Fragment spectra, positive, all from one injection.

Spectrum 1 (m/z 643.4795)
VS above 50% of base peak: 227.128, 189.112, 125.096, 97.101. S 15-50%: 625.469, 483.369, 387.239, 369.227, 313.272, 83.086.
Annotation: Ion C36H67O9+, likely [M+H]+ of C36H66O9; structure open. (p = 0.97). Eluted at 8.2 min.

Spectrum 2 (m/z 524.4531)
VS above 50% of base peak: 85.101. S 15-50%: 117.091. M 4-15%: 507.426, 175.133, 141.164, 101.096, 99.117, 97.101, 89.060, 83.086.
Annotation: Ion C28H62NO7+, likely [M+NH4]+ of C28H58O7; structure open. (p = 0.98). Eluted at 7.8 min.
Chance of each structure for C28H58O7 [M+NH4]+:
- CCCCCCCCCCOCC(C)OCC(C)OCC(C)OCC(C)OCC(C)OCC(C)O (in silico) (0.22)
- none of these (0.78)

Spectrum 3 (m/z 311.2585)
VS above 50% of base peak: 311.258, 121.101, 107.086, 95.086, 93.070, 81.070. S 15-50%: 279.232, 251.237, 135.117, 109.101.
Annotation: Composition C19H35O3+; not identified further. (p = 1.00). Eluted at 7.4 min.

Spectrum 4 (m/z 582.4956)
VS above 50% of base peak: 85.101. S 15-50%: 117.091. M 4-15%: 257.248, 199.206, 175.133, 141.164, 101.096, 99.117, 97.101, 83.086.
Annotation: Ion C31H68NO8+, likely [M+NH4]+ of C31H64O8; structure open. (p = 0.95). Eluted at 8.0 min.
Chance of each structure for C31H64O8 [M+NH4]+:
- CCCCCCCCCCOCC(C)OCC(C)OCC(C)OCC(C)OCC(C)OCC(C)OCC(C)O (in silico) (0.19)
- none of these (0.81)

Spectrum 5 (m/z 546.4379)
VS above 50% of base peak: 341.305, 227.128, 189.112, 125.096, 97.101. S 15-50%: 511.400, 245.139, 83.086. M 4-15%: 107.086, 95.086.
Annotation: Composition C30H60NO7+; not identified further. Class: Glycerolipids. (p = 0.99). Eluted at 8.1 min.

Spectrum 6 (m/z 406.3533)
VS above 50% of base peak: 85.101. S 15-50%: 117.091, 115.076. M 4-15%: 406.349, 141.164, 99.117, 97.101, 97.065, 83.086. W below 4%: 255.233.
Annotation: Ion C22H48NO5+, likely [M+NH4]+ of C22H44O5; structure open. (p = 0.79). Eluted at 7.5 min.

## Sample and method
Study organism: Homo sapiens
Instrument: Q Exactive
Study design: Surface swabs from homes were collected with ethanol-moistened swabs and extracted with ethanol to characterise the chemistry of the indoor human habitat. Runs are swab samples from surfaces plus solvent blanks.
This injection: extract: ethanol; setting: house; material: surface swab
Title: Homechem LCMS data
MassIVE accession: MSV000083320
